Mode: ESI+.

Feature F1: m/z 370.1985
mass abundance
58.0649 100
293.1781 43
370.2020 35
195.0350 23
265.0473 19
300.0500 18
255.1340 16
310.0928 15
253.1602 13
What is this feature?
Unassigned. Elutes at 4.9 min.

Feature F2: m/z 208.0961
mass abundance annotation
148.0755 100 C9H10NO+
43.0174 55 C2H3O+
105.0701 30 C8H9+
208.0963 28 C11H14NO3+ precursor
190.0865 16 C11H12NO2+
84.9588 10
125.9865 7
149.0710 4
164.0433 3
121.1015 3
46.0644 2
149.0191 2
What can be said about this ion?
C11H14NO3+; most likely C11H13NO3 as [M+H]+. No structure assigned. Confidence 0.83. Elutes at 5.3 min.

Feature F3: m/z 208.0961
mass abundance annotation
105.0695 100 C8H9+
79.0541 67 C6H7+
77.0379 38 C6H5+
103.0541 26 C8H7+
43.0168 23 C2H3O+
84.9587 12
130.0638 9 C9H8N+
51.0224 7 C4H3+
148.0745 3
119.0495 3
105.0979 2
123.0528 2
Identity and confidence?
The ion is C11H14NO3+. Confidence 0.99. Elutes at 5.3 min.

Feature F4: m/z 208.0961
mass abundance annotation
43.0171 100 C2H3O+
148.0755 91 C9H10NO+
105.0696 77 C8H9+
208.0966 21 C11H14NO3+ precursor
190.0870 19
105.0334 15 C7H5O+
46.0649 14 C2H8N+
121.0874 12 C8H11N+•
84.9602 7
149.0582 5
What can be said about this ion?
C11H14NO3+; most likely C11H13NO3 as [M+H]+. No structure assigned. Confidence 0.82. Elutes at 5.3 min.

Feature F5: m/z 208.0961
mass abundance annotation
105.0697 100 C8H9+
103.0541 52 C8H7+
77.0387 31 C6H5+
79.0540 29 C6H7+
84.9593 19
40.9705 18
43.0165 17
143.0803 13
65.0385 12 C5H5+
130.0654 12 C9H8N+
148.0723 6
91.0533 5 C7H7+
103.0800 4
103.1078 3
Annotation?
C11H14NO3+; most likely C11H13NO3 as [M+H]+. No structure assigned. Confidence 0.96. Elutes at 5.3 min.

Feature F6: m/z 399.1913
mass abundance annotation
353.1851 100 C21H25N2O3+
399.1925 83 C22H27N2O5+ precursor
381.1801 49 C22H25N2O4+
182.0809 18 C9H12NO3+
172.1114 12 C12H14N+
246.9705 10
241.1439 10
212.1426 9 C15H18N+
226.1570 5
240.1378 5 C16H18NO+
213.0646 4 C12H9N2O2+
62.0590 4
381.7739 3
363.1686 3
223.1369 2
366.1718 2
351.6594 2
What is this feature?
C22H27N2O5+; most likely C22H26N2O5 as [M+H]+. No structure assigned. Confidence 0.94. Elutes at 5.4 min.

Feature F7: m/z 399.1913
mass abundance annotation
399.1921 100 C22H27N2O5+ precursor
353.1858 82 C21H25N2O3+
381.1805 32 C22H25N2O4+
182.0808 28 C9H12NO3+
366.1553 6
240.1371 5 C16H18NO+
200.1081 5
140.0704 5 C7H10NO2+
363.1715 4
354.1872 4
318.1502 3
335.1761 3
129.8316 3
172.1121 2
170.0966 2
173.0826 2
311.1399 2
What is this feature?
C22H27N2O5+; most likely C22H26N2O5 as [M+H]+. No structure assigned. Confidence 0.97. Elutes at 5.4 min.

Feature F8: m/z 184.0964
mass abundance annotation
184.0967 100 C9H14NO3+ precursor
139.0751 47 C8H11O2+
125.0593 36 C7H9O2+
167.0702 19 C9H11O3+
166.0864 10 C9H12NO2+
43.0173 5 C2H3O+
142.0861 5 C7H12NO2+
97.0280 5 C5H5O2+
142.0490 3 C6H8NO3+
83.0488 3 C5H7O+
121.0648 2 C8H9O+
125.0235 2 C6H5O3+
149.0589 2
97.9680 2
138.0916 1
100.0399 1
157.0842 1
71.0118 1
95.0839 1
What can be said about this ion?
C9H14NO3+; most likely C9H13NO3 as [M+H]+. No structure assigned. Confidence 0.91. Elutes at 5.4 min.
Structure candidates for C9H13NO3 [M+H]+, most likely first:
- 3-Aipta, CC(=O)C1=C(O)C(C(C)C)NC1=O (0.15)
- none of these (0.85)

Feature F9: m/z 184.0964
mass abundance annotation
43.0172 100 C2H3O+
125.0594 88 C7H9O2+
139.0757 50 C8H11O2+
107.0489 48 C7H7O+
97.0643 40 C6H9O+
121.0647 39 C8H9O+
93.0694 26 C7H9+
166.0865 22 C9H12NO2+
124.0752 21 C7H10NO+
184.0967 17 C9H14NO3+ precursor
111.0804 17 C7H11O+
142.0498 15 C6H8NO3+
83.0491 15 C5H7O+
91.0546 14 C7H7+
97.0277 13 C5H5O2+
72.0808 12 C4H10N+
141.0403 11
167.0696 11 C9H11O3+
55.0179 11 C3H3O+
96.0813 10 C6H10N+
100.0393 10 C4H6NO2+
79.0539 8 C6H7+
77.0377 7 C6H5+
109.0276 7 C6H5O2+
95.0850 6 C7H11+
80.0489 6 C5H6N+
148.0769 6
72.0449 6 C3H6NO+
67.0178 5 C4H3O+
71.0117 5 C3H3O2+
142.0876 5
69.0337 5 C4H5O+
105.0705 5 C8H9+
140.0689 5
106.0649 5 C7H8N+
115.0374 5
Annotation?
C9H14NO3+; most likely C9H13NO3 as [M+H]+. No structure assigned. Confidence 0.92. Elutes at 5.4 min.
Structure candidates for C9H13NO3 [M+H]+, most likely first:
- 3-Aipta, CC(=O)C1=C(O)C(C(C)C)NC1=O (0.41)
- chaetoglocin C, CCC1CNC(=O)C(C(C)=O)=C1O (0.09)
- 4-butanoylpiperidine-2,6-dione, CCCC(=O)C1CC(=O)NC(=O)C1 (0.03)
- none of these (0.47)

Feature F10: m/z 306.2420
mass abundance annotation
58.0648 100 C3H8N+
41.0379 14 C3H5+
67.0547 13 C5H7+
67.0176 11 C4H3O+
69.0694 11 C5H9+
106.0736 11
206.0687 5
159.0813 4
Best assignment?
The ion is C19H32NO2+. Confidence 0.96. Elutes at 5.4 min.

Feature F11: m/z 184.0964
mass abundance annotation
184.0968 100 C9H14NO3+ precursor
139.0754 34 C8H11O2+
125.0594 20 C7H9O2+
167.0704 14 C9H11O3+
166.0862 8 C9H12NO2+
43.0172 4 C2H3O+
121.0646 3 C8H9O+
111.0804 3 C7H11O+
142.0860 2 C7H12NO2+
97.0641 2 C6H9O+
83.0490 2 C5H7O+
142.0481 2
72.0800 1 C4H10N+
138.0910 1
124.0747 1
100.0395 1
157.0844 1
141.0429 1
93.0694 1
125.0237 1
107.0484 1
97.0277 1
Which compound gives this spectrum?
C9H14NO3+; most likely C9H13NO3 as [M+H]+. No structure assigned. Confidence 0.92. Elutes at 5.4 min.
Structure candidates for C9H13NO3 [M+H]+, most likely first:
- 3-Aipta, CC(=O)C1=C(O)C(C(C)C)NC1=O (0.15)
- none of these (0.85)

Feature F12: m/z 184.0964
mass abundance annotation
43.0173 100 C2H3O+
77.0384 23 C6H5+
67.0175 20 C4H3O+
41.0379 20 C3H5+
43.0532 16 C3H7+
55.0539 15 C4H7+
55.0173 14 C3H3O+
79.0540 13 C6H7+
72.0808 11 C4H10N+
53.0384 10 C4H5+
95.0349 5
43.0410 5
67.0541 5 C5H7+
71.0130 4 C3H3O2+
81.0572 4
67.0408 3
69.0331 3
91.0541 3
65.0387 3
51.0222 3
What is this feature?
C9H14NO3+; most likely C9H13NO3 as [M+H]+. No structure assigned. Confidence 0.96. Elutes at 5.4 min.
Structure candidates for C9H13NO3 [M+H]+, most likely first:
- 3-Aipta, CC(=O)C1=C(O)C(C(C)C)NC1=O (0.15)
- 5-ethyl-3-(1-hydroxyethylidene)piperidine-2,4-dione, CCC1CNC(=O)C(=C(C)O)C1=O (0.13)
- none of these (0.72)

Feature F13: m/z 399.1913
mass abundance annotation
353.1862 100 C21H25N2O3+
399.1925 85 C22H27N2O5+ precursor
381.1815 40
182.0812 29 C9H12NO3+
172.1119 8 C12H14N+
363.1697 8 C22H23N2O3+
200.1073 7 C13H14NO+
214.1597 6
240.1390 6
144.0812 5 C10H10N+
212.1418 5 C15H18N+
366.1541 3
354.1888 2
Identity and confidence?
C22H27N2O5+; most likely C22H26N2O5 as [M+H]+. No structure assigned. Confidence 0.98. Elutes at 5.4 min.

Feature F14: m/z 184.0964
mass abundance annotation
184.0962 100 C9H14NO3+ precursor
139.0750 37 C8H11O2+
125.0593 23 C7H9O2+
167.0697 14 C9H11O3+
166.0859 10 C9H12NO2+
142.0860 4 C7H12NO2+
43.0170 3 C2H3O+
121.0642 3 C8H9O+
97.0642 2 C6H9O+
111.0799 2 C7H11O+
72.0803 2 C4H10N+
124.0749 2 C7H10NO+
142.0494 2 C6H8NO3+
107.0484 2 C7H7O+
157.0853 1
93.0697 1
59.0492 1
83.0487 1
141.0401 1
97.0279 1
148.0762 1
113.0235 1
156.1000 1
113.0964 1
Which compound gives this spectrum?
C9H14NO3+; most likely C9H13NO3 as [M+H]+. No structure assigned. Confidence 0.92. Elutes at 5.4 min.
Structure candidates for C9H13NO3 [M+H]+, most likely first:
- 3-Aipta, CC(=O)C1=C(O)C(C(C)C)NC1=O (0.15)
- none of these (0.85)

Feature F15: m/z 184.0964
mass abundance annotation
43.0170 100 C2H3O+
125.0589 72 C7H9O2+
139.0752 66 C8H11O2+
121.0642 31 C8H9O+
97.0640 29 C6H9O+
124.0748 24 C7H10NO+
107.0485 21 C7H7O+
83.0484 17 C5H7O+
111.0800 17 C7H11O+
72.0804 16 C4H10N+
93.0693 15 C7H9+
166.0857 15 C9H12NO2+
184.0964 13 C9H14NO3+ precursor
142.0500 13 C6H8NO3+
97.0278 13 C5H5O2+
43.0532 12 C3H7+
55.0539 10 C4H7+
55.0174 9 C3H3O+
167.0695 9 C9H11O3+
109.0275 8 C6H5O2+
141.0419 8
138.0913 8 C8H12NO+
148.0758 7 C9H10NO+
123.0309 6
91.0540 6 C7H7+
96.0798 6 C6H10N+
69.0689 5 C5H9+
79.0535 4 C6H7+
100.0390 4
69.0326 4
71.0116 4
125.0224 4
142.0855 4
67.0177 3
149.0594 3
84.0430 3
Which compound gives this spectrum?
C9H14NO3+; most likely C9H13NO3 as [M+H]+. No structure assigned. Confidence 0.93. Elutes at 5.4 min.
Structure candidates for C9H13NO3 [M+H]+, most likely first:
- 3-Aipta, CC(=O)C1=C(O)C(C(C)C)NC1=O (0.41)
- chaetoglocin C, CCC1CNC(=O)C(C(C)=O)=C1O (0.09)
- 4-butanoylpiperidine-2,6-dione, CCCC(=O)C1CC(=O)NC(=O)C1 (0.03)
- none of these (0.47)

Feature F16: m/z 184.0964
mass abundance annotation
43.0170 100 C2H3O+
41.0381 19 C3H5+
77.0382 18 C6H5+
55.0535 17 C4H7+
67.0174 15 C4H3O+
55.0173 11 C3H3O+
43.0526 7
91.0543 7 C7H7+
53.0375 6 C4H5+
44.0127 5 CH2NO+
67.0404 5
67.0538 4 C5H7+
79.0538 4 C6H7+
95.0359 4
68.0497 4
83.0487 4
81.0569 3
123.0305 3
69.0329 3
70.0287 3
72.0806 2
82.0277 2
Which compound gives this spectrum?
The ion is C9H14NO3+. Confidence 1.00. Elutes at 5.4 min.

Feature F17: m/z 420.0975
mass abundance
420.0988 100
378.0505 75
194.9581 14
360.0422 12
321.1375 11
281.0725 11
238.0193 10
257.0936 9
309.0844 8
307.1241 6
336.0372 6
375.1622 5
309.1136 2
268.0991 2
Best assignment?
Not annotated. Elutes at 5.5 min.

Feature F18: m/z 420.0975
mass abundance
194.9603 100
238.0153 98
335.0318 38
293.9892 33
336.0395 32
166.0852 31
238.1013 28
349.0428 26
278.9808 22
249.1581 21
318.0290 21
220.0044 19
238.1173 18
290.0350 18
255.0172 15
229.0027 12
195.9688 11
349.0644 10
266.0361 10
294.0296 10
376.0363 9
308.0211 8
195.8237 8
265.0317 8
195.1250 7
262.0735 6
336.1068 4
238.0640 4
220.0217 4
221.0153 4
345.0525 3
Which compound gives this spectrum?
No confident match or formula. Elutes at 5.5 min.

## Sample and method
Organism or sample type: Aspergillus section Flavi
Mass spectrometer: Agilent Quadrupole Time-of-Flight LC/MS
Material: agar culture plugs
Extract: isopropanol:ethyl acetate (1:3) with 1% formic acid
Medium: Czapek yeast agar (CYA)
Time: 7 days
Study: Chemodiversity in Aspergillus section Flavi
